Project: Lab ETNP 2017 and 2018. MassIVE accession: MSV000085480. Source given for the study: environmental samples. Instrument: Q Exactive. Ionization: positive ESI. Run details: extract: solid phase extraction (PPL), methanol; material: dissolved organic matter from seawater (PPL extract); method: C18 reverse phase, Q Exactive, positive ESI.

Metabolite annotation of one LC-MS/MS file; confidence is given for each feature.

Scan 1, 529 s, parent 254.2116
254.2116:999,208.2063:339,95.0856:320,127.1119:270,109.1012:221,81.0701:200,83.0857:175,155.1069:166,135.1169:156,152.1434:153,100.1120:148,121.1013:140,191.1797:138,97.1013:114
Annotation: Ion formula C15H28NO2+; adduct and structure open.
Assigned peaks: 81.0701: C6H9+ (loss of C9H19NO2) | 83.0857: C6H11+ (loss of C9H17NO2) | 95.0856: C7H11+ (loss of C8H17NO2) | 97.1013: C7H13+ (loss of C8H15NO2) | 100.1120: C6H14N+ (loss of C9H14O2) | 109.1012: C8H13+ (loss of C7H15NO2) | 121.1013: C9H13+ (loss of C6H15NO2) | 127.1119: C8H15O+ (loss of C7H13NO) | 135.1169: C10H15+ (loss of C5H13NO2) | 152.1434: C10H18N+ (loss of C5H10O2) | 155.1069: C9H15O2+ (loss of C6H13N) | 191.1797: C14H23+ (loss of CH5NO2) | 208.2063: C14H26N+ (loss of CH2O2) | 254.2116: precursor

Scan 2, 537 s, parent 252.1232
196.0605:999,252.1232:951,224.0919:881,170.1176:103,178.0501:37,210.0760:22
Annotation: Ion formula C13H18NO4+; adduct and structure open. Class: Pyridines and derivatives.
Assigned peaks: 170.1176: C9H16NO2+ (loss of C4H2O2) | 196.0605: C9H10NO4+ (loss of C4H8) | 224.0919: C11H14NO4+ (loss of C2H4) | 252.1232: precursor

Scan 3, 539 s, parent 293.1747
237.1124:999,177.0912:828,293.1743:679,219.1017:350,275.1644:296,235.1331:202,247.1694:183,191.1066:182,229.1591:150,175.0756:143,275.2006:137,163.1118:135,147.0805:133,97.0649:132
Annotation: Ion formula C17H25O4+; adduct and structure open.
Assigned peaks: 97.0649: C6H9O+ (loss of C11H16O3) | 147.0805: C10H11O+ (loss of C7H14O3) | 163.1118: C11H15O+ (loss of C6H10O3) | 175.0756: C11H11O2+ (loss of C6H14O2) | 177.0912: C11H13O2+ (loss of C6H12O2) | 191.1066: C12H15O2+ (loss of C5H10O2) | 219.1017: C13H15O3+ (loss of C4H10O) | 229.1591: C16H21O+ (loss of CH2O2 + H2O) | 235.1331: C14H19O3+ (loss of C3H6O) | 237.1124: C13H17O4+ (loss of C4H8) | 247.1694: C16H23O2+ (loss of CH2O2) | 275.1644: C17H23O3+ (loss of H2O) | 293.1743: precursor

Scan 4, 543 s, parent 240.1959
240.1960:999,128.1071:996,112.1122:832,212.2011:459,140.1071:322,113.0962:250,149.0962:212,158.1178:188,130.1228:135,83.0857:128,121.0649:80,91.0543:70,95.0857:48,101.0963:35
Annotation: Ion formula C14H26NO2+; adduct and structure open.
Assigned peaks: 83.0857: C6H11+ (loss of C8H15NO2) | 91.0543: C7H7+ (loss of C7H19NO2) | 95.0857: C7H11+ (loss of C7H15NO2) | 112.1122: C7H14N+ (loss of C7H12O2) | 113.0962: C7H13O+ (loss of C7H13NO) | 121.0649: C8H9O+ (loss of C6H17NO) | 128.1071: C7H14NO+ (loss of C7H12O) | 130.1228: C7H16NO+ (loss of C7H10O) | 140.1071: C8H14NO+ (loss of C6H12O) | 158.1178: C8H16NO2+ (loss of C6H10) | 212.2011: C13H26NO+ (loss of CO) | 240.1960: precursor

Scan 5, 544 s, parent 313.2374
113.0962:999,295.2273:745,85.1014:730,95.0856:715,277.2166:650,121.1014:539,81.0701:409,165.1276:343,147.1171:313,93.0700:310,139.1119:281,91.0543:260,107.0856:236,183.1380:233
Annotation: Ion formula C18H33O4+; adduct and structure open.
Assigned peaks: 81.0701: C6H9+ | 85.1014: C6H13+ | 91.0543: C7H7+ | 93.0700: C7H9+ | 95.0856: C7H11+ | 107.0856: C8H11+ | 113.0962: C7H13O+ | 121.1014: C9H13+ (loss of C9H20O4) | 139.1119: C9H15O+ (loss of C9H18O3) | 147.1171: C11H15+ (loss of C7H18O4) | 165.1276: C11H17O+ (loss of C7H16O3) | 183.1380: C11H19O2+ (loss of C7H14O2) | 277.2166: C18H29O2+ (loss of 2 H2O) | 295.2273: C18H31O3+ (loss of H2O)
Chance of each structure for C18H32O4 [M+H]+: 10,12-dioxooctadecanoic acid, CCCCCCC(=O)CC(=O)CCCCCCCCC(=O)O: 0.13 | something else: 0.87

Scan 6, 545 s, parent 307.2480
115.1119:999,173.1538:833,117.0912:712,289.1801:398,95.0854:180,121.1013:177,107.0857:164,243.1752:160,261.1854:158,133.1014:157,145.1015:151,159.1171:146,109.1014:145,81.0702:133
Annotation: C16H35O5+; most likely C16H34O5 as [M+H]+. No structure assigned. Class: Organooxygen compounds.
Assigned peaks: 81.0702: C6H9+ | 95.0854: C7H11+ | 107.0857: C8H11+ | 109.1014: C8H13+ (loss of C8H22O5) | 115.1119: C7H15O+ (loss of C9H20O4) | 117.0912: C6H13O2+ (loss of C10H22O3) | 121.1013: C9H13+ (loss of C7H22O5) | 133.1014: C10H13+ (loss of C6H22O5) | 145.1015: C11H13+ (loss of C5H22O5) | 159.1171: C12H15+ (loss of C4H20O5) | 173.1538: C10H21O2+ (loss of C6H14O3)
Chance of each structure for C16H34O5 [M+H]+: CCCCOCC(C)OCC(C)OCC(C)OCC(C)O: 0.09 | 2-[2-[2-(2-butoxypropoxy)propoxy]propoxy]propan-1-ol, CCCCOC(C)COC(C)COC(C)COC(C)CO: 0.03 | something else: 0.88

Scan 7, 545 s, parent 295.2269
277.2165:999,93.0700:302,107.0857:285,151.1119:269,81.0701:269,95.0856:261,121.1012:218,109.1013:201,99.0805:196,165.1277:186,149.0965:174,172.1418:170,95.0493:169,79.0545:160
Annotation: Ion formula C18H31O3+; adduct and structure open. Class: Fatty Acyls.
Assigned peaks: 79.0545: C6H7+ | 81.0701: C6H9+ | 93.0700: C7H9+ | 95.0493: C6H7O+ | 95.0856: C7H11+ | 99.0805: C6H11O+ (loss of C12H20O2) | 107.0857: C8H11+ (loss of C10H20O3) | 109.1013: C8H13+ (loss of C10H18O3) | 121.1012: C9H13+ (loss of C9H18O3) | 149.0965: C10H13O+ (loss of C8H18O2) | 151.1119: C10H15O+ (loss of C8H16O2) | 165.1277: C11H17O+ (loss of C7H14O2) | 277.2165: C18H29O2+ (loss of H2O)

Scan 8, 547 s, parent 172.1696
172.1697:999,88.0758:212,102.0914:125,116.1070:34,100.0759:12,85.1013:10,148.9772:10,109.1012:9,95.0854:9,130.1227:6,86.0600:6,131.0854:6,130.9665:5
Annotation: C10H22NO+; most likely C10H21NO as [M+H]+. No structure assigned.
Assigned peaks: 85.1013: C6H13+ (loss of C4H9NO) | 88.0758: C4H10NO+ (loss of C6H12) | 95.0854: C7H11+ (loss of C3H11NO) | 100.0759: C5H10NO+ (loss of C5H12) | 102.0914: C5H12NO+ (loss of C5H10) | 109.1012: C8H13+ (loss of C2H9NO) | 116.1070: C6H14NO+ (loss of C4H8) | 172.1697: precursor
Chance of each structure for C10H21NO [M+H]+: Decanamide, CCCCCCCCCC(N)=O: 0.12 | N,N-Dimethyloctanamide, CCCCCCCC(=O)N(C)C: 0.07 | something else: 0.81

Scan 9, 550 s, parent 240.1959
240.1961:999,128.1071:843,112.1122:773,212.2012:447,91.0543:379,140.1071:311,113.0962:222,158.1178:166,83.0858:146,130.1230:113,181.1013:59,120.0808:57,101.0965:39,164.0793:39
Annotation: Ion formula C14H26NO2+; adduct and structure open.
Assigned peaks: 83.0858: C6H11+ (loss of C8H15NO2) | 91.0543: C7H7+ (loss of C7H19NO2) | 101.0965: C6H13O+ (loss of C8H13NO) | 112.1122: C7H14N+ (loss of C7H12O2) | 113.0962: C7H13O+ (loss of C7H13NO) | 120.0808: C8H10N+ (loss of C6H16O2) | 128.1071: C7H14NO+ (loss of C7H12O) | 130.1230: C7H16NO+ (loss of C7H10O) | 140.1071: C8H14NO+ (loss of C6H12O) | 158.1178: C8H16NO2+ (loss of C6H10) | 212.2012: C13H26NO+ (loss of CO) | 240.1961: precursor

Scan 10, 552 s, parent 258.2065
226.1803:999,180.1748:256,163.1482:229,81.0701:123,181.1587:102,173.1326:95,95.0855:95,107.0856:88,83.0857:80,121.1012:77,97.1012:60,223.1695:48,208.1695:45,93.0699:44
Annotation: Ion formula C14H28NO3+; adduct and structure open. Class: Fatty Acyls.
Assigned peaks: 81.0701: C6H9+ (loss of C8H19NO3) | 83.0857: C6H11+ (loss of C8H17NO3) | 93.0699: C7H9+ (loss of C7H19NO3) | 95.0855: C7H11+ (loss of C7H17NO3) | 97.1012: C7H13+ (loss of C7H15NO3) | 107.0856: C8H11+ (loss of C6H17NO3) | 121.1012: C9H13+ (loss of C5H15NO3) | 163.1482: C12H19+ (loss of C2H9NO3) | 173.1326: C13H17+ (loss of CH11NO3) | 180.1748: C12H22N+ (loss of C2H6O3) | 181.1587: C12H21O+ (loss of C2H7NO2) | 208.1695: C13H22NO+ (loss of CH6O2) | 223.1695: C14H23O2+ (loss of H2O + NH3) | 226.1803: C13H24NO2+ (loss of CH4O)

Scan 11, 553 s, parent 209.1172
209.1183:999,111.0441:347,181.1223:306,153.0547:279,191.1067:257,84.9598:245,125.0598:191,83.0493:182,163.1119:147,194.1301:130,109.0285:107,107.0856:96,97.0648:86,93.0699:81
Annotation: Ion formula C12H17O3+; adduct and structure open.
Assigned peaks: 83.0493: C5H7O+ (loss of C7H10O2) | 93.0699: C7H9+ (loss of C5H8O3) | 97.0648: C6H9O+ (loss of C6H8O2) | 107.0856: C8H11+ (loss of C4H6O3) | 109.0285: C6H5O2+ (loss of C6H12O) | 111.0441: C6H7O2+ (loss of C6H10O) | 125.0598: C7H9O2+ (loss of C5H8O) | 153.0547: C8H9O3+ (loss of C4H8) | 163.1119: C11H15O+ (loss of CH2O2) | 181.1223: C11H17O2+ (loss of CO) | 191.1067: C12H15O2+ (loss of H2O) | 209.1183: precursor

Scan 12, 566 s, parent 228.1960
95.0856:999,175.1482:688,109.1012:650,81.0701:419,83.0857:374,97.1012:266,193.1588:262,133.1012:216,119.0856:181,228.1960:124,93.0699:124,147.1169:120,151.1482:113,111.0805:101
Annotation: Ion formula C13H26NO2+; adduct and structure open. Class: Fatty Acyls.
Assigned peaks: 81.0701: C6H9+ (loss of C7H17NO2) | 83.0857: C6H11+ (loss of C7H15NO2) | 93.0699: C7H9+ (loss of C6H17NO2) | 95.0856: C7H11+ (loss of C6H15NO2) | 97.1012: C7H13+ (loss of C6H13NO2) | 109.1012: C8H13+ (loss of C5H13NO2) | 111.0805: C7H11O+ (loss of C6H15NO) | 119.0856: C9H11+ (loss of C4H15NO2) | 133.1012: C10H13+ (loss of C3H13NO2) | 147.1169: C11H15+ (loss of C2H11NO2) | 151.1482: C11H19+ (loss of C2H7NO2) | 175.1482: C13H19+ (loss of 2 H2O + NH3) | 193.1588: C13H21O+ (loss of H2O + NH3) | 228.1960: precursor

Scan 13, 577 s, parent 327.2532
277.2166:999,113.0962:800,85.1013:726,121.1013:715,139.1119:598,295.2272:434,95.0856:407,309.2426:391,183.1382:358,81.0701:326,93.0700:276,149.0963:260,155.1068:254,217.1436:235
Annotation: C19H35O4+; most likely C19H34O4 as [M+H]+. No structure assigned. Class: Fatty Acyls.
Assigned peaks: 81.0701: C6H9+ | 85.1013: C6H13+ | 93.0700: C7H9+ | 95.0856: C7H11+ | 113.0962: C7H13O+ | 121.1013: C9H13+ | 139.1119: C9H15O+ (loss of C10H20O3) | 149.0963: C10H13O+ (loss of C9H22O3) | 155.1068: C9H15O2+ (loss of C10H20O2) | 183.1382: C11H19O2+ (loss of C8H16O2) | 217.1436: C11H21O4+ (loss of C8H14) | 277.2166: C18H29O2+ (loss of CH6O2) | 295.2272: C18H31O3+ (loss of CH4O) | 309.2426: C19H33O3+ (loss of H2O)

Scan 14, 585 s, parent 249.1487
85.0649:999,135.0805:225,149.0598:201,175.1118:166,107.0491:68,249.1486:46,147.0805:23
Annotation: Ion formula C15H21O3+; adduct and structure open.
Assigned peaks: 85.0649: C5H9O+ (loss of C10H12O2) | 107.0491: C7H7O+ (loss of C8H14O2) | 135.0805: C9H11O+ (loss of C6H10O2) | 149.0598: C9H9O2+ (loss of C6H12O) | 175.1118: C12H15O+ (loss of C3H6O2) | 249.1486: precursor

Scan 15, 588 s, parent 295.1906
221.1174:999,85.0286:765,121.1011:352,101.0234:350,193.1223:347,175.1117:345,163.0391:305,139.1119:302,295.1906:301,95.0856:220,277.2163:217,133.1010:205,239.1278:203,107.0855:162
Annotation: Ion formula C17H27O4+; adduct and structure open.
Assigned peaks: 85.0286: C4H5O2+ | 95.0856: C7H11+ | 101.0234: C4H5O3+ (loss of C13H22O) | 107.0855: C8H11+ (loss of C9H16O4) | 121.1011: C9H13+ (loss of C8H14O4) | 133.1010: C10H13+ (loss of C7H14O4) | 139.1119: C9H15O+ (loss of C8H12O3) | 175.1117: C12H15O+ (loss of C5H12O3) | 193.1223: C12H17O2+ (loss of C5H10O2) | 221.1174: C13H17O3+ (loss of C4H10O) | 239.1278: C13H19O4+ (loss of C4H8) | 295.1906: precursor

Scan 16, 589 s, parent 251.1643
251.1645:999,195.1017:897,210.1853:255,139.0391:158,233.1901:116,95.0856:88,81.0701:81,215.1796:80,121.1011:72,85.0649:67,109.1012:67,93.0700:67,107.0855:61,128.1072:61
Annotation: C15H23O3+; most likely C15H22O3 as [M+H]+. No structure assigned.
Assigned peaks: 81.0701: C6H9+ (loss of C9H14O3) | 85.0649: C5H9O+ (loss of C10H14O2) | 93.0700: C7H9+ (loss of C8H14O3) | 95.0856: C7H11+ (loss of C8H12O3) | 107.0855: C8H11+ (loss of C7H12O3) | 109.1012: C8H13+ (loss of C7H10O3) | 121.1011: C9H13+ (loss of C6H10O3) | 139.0391: C7H7O3+ (loss of C8H16) | 195.1017: C11H15O3+ (loss of C4H8) | 251.1645: precursor

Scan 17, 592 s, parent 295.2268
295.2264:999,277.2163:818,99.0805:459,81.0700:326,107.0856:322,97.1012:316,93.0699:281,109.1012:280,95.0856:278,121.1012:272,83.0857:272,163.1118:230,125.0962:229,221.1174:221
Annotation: Ion formula C18H31O3+; adduct and structure open.
Assigned peaks: 81.0700: C6H9+ | 83.0857: C6H11+ | 93.0699: C7H9+ | 95.0856: C7H11+ | 97.1012: C7H13+ (loss of C11H18O3) | 99.0805: C6H11O+ (loss of C12H20O2) | 107.0856: C8H11+ (loss of C10H20O3) | 109.1012: C8H13+ (loss of C10H18O3) | 121.1012: C9H13+ (loss of C9H18O3) | 125.0962: C8H13O+ (loss of C10H18O2) | 163.1118: C11H15O+ (loss of C7H16O2) | 277.2163: C18H29O2+ (loss of H2O) | 295.2264: precursor

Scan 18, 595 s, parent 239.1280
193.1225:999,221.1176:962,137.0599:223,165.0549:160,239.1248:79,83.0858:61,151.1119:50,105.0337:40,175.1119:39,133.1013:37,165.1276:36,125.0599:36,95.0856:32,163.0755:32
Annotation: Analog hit: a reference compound | CC(C(=O)O)=C1CCC2(C)CCC(O)C(C)C2C1=O | [M+H]+ | delta -28.0313 | -C2H4. So [M+H]+ of C13H18O4. The formula is firmer than the structure.
Assigned peaks: 83.0858: C6H11+ (loss of C7H8O4) | 95.0856: C7H11+ (loss of C6H8O4) | 133.1013: C10H13+ (loss of C3H6O4) | 165.1276: C11H17O+ (loss of C2H2O3) | 175.1119: C12H15O+ (loss of CH2O2 + H2O) | 193.1225: C12H17O2+ (loss of CH2O2) | 221.1176: C13H17O3+ (loss of H2O)

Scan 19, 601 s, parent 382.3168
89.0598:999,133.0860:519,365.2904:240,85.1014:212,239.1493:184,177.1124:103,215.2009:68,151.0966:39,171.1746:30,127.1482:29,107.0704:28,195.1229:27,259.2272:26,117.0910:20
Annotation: C19H44NO6+; most likely C19H40O6 as [M+NH4]+. No structure assigned. Class: Organooxygen compounds.
Assigned peaks: 85.1014: C6H13+ | 89.0598: C4H9O2+ | 133.0860: C6H13O3+ | 177.1124: C8H17O4+ | 239.1493: C10H23O6+ (loss of C9H21N) | 365.2904: C19H41O6+ (loss of NH3)
Chance of each structure for C19H40O6 [M+NH4]+: 3,6,9,12,15-Pentaoxatetracosan-1-ol, CCCCCCCCCOCCOCCOCCOCCOCCO: 0.30 | CC(C)CCCCCCOCCOCCOCCOCCOCCO: 0.05 | CCCCCC(C)CCOCCOCCOCCOCCOCCO: 0.03 | something else: 0.62

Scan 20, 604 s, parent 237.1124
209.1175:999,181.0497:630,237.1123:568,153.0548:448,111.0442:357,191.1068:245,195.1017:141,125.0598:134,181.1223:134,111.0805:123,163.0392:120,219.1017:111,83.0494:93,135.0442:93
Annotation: Ion formula C13H17O4+; adduct and structure open.
Assigned peaks: 83.0494: C5H7O+ (loss of C8H10O3) | 111.0442: C6H7O2+ (loss of C7H10O2) | 111.0805: C7H11O+ (loss of C6H6O3) | 125.0598: C7H9O2+ (loss of C6H8O2) | 135.0442: C8H7O2+ (loss of C5H10O2) | 153.0548: C8H9O3+ (loss of C5H8O) | 163.0392: C9H7O3+ (loss of C4H10O) | 181.0497: C9H9O4+ (loss of C4H8) | 181.1223: C11H17O2+ (loss of C2O2) | 191.1068: C12H15O2+ (loss of CH2O2) | 195.1017: C11H15O3+ (loss of C2H2O) | 209.1175: C12H17O3+ (loss of CO) | 219.1017: C13H15O3+ (loss of H2O) | 237.1123: precursor
